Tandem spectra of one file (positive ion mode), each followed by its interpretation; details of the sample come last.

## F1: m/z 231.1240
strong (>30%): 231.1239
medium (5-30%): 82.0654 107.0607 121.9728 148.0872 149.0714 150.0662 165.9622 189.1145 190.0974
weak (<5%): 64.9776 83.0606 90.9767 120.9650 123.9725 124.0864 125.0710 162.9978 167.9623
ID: Ion formula C12H15N4O+; adduct and structure open. tR 424 s.
Peaks: 82.0654: C5H8N+; 83.0606: C4H7N2+; 107.0607: C6H7N2+; 124.0864: C6H10N3+; 125.0710: C6H9N2O+; 148.0872: C8H10N3+ loss of C4H5NO; 149.0714: C8H9N2O+ loss of C4H6N2; 150.0662: C7H8N3O+ loss of C5H7N; 189.1145: C10H13N4+ loss of C2H2O; 190.0974: C10H12N3O+ loss of C2H3N; 231.1239: precursor

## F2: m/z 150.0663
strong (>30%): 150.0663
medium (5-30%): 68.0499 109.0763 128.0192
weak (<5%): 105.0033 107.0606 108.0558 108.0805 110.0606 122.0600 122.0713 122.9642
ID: Ion formula C7H8N3O+; adduct and structure open. tR 420 s.
Peaks: 68.0499: C4H6N+ loss of C3H2N2O; 107.0606: C6H7N2+ loss of HNCO; 108.0558: C5H6N3+ loss of C2H2O; 110.0606: C6H8NO+ loss of CN2; 122.0713: C6H8N3+ loss of CO; 150.0663: precursor

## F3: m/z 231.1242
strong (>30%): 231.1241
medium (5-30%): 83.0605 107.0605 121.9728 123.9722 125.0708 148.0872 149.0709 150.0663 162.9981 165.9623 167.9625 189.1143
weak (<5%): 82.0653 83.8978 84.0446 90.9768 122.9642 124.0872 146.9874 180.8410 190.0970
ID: Ion C12H15N4O+, likely [M+H]+ of C12H14N4O; structure open. tR 413 s.
Peaks: 82.0653: C5H8N+; 83.0605: C4H7N2+; 84.0446: C4H6NO+; 107.0605: C6H7N2+; 124.0872: C6H10N3+; 125.0708: C6H9N2O+; 148.0872: C8H10N3+ loss of C4H5NO; 149.0709: C8H9N2O+ loss of C4H6N2; 150.0663: C7H8N3O+ loss of C5H7N; 189.1143: C10H13N4+ loss of C2H2O; 190.0970: C10H12N3O+ loss of C2H3N; 231.1241: precursor
Ranked candidates for C12H14N4O [M+H]+: Cc1cc(-n2c(C)nc(C)cc2=O)nc(C)n1 (in silico): 6%; Cc1cc(N2N=C(C3CC3)CC2=O)nc(C)n1: 4%; not listed: 90%

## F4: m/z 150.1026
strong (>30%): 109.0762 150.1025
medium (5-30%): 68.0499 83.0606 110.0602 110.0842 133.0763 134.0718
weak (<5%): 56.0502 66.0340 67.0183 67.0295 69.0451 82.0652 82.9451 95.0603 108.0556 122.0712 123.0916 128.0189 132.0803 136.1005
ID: Ion formula C8H12N3+; adduct and structure open. tR 435 s.
Peaks: 68.0499: C4H6N+ loss of C4H6N2; 69.0451: C3H5N2+ loss of C5H7N; 82.0652: C5H8N+ loss of C3H4N2; 83.0606: C4H7N2+ loss of C4H5N; 108.0556: C5H6N3+ loss of C3H6; 109.0762: C6H9N2+ loss of C2H3N; 123.0916: C7H11N2+ loss of HCN; 133.0763: C8H9N2+ loss of NH3; 134.0718: C7H8N3+ loss of CH4; 150.1025: precursor

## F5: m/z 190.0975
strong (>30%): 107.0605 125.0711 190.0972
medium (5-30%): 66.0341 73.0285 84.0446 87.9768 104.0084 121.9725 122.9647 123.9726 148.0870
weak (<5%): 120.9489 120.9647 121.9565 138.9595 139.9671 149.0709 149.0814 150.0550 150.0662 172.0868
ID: Ion C10H12N3O+, likely [M+H]+ of C10H11N3O; structure open. tR 422 s.
Peaks: 66.0341: C4H4N+; 84.0446: C4H6NO+; 107.0605: C6H7N2+ loss of C4H5NO; 125.0711: C6H9N2O+ loss of C4H3N; 148.0870: C8H10N3+ loss of C2H2O; 149.0709: C8H9N2O+ loss of C2H3N; 172.0868: C10H10N3+ loss of H2O; 190.0972: precursor
Ranked candidates for C10H11N3O [M+H]+: Cc1cc(C)n2c(=O)cc(C)nc2n1 (in silico): 20%; not listed: 80%

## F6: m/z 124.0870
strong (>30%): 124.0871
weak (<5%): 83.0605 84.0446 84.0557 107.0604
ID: Ion formula C6H10N3+; adduct and structure open. tR 435 s.
Peaks: 83.0605: C4H7N2+ loss of C2H3N; 84.0557: C3H6N3+ loss of C3H4; 107.0604: C6H7N2+ loss of NH3; 124.0871: precursor

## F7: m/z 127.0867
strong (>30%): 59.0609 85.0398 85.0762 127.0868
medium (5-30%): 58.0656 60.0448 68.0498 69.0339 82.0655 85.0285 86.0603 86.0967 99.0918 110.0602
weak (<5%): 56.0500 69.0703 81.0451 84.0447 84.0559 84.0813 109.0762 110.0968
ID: Ion formula C6H11N2O+; adduct and structure open. tR 439 s.
Peaks: 58.0656: C3H8N+ loss of C3H3NO; 59.0609: C2H7N2+ loss of C4H4O; 60.0448: C2H6NO+ loss of C4H5N; 68.0498: C4H6N+ loss of C2H5NO; 69.0339: C4H5O+ loss of C2H6N2; 81.0451: C4H5N2+ loss of C2H6O; 82.0655: C5H8N+ loss of CH3NO; 84.0813: C5H10N+ loss of HNCO; 85.0398: C3H5N2O+ loss of C3H6; 85.0762: C4H9N2+ loss of C2H2O; 86.0603: C4H8NO+ loss of C2H3N; 99.0918: C5H11N2+ loss of CO; 110.0602: C6H8NO+ loss of NH3; 127.0868: precursor

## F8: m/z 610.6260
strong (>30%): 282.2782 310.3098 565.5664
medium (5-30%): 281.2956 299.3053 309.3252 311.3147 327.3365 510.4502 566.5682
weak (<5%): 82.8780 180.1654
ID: Ion formula C38H80N3O2+; adduct and structure open. This ion alone may not settle the call. tR 428 s.
Peaks: 281.2956: C18H37N2+; 282.2782: C18H36NO+; 299.3053: C18H39N2O+; 309.3252: C20H41N2+; 310.3098: C20H40NO+; 327.3365: C20H43N2O+; 565.5664: C36H73N2O2+ loss of C2H7N

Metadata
Source given for the study: environmental samples
Mass spectrometer: Q Exactive
Study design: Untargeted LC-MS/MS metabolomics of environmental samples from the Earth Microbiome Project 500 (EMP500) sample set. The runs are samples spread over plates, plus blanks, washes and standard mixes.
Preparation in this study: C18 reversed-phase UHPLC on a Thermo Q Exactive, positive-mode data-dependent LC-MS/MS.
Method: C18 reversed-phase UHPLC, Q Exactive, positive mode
Project: EMP 500 Metabolomics
Tags: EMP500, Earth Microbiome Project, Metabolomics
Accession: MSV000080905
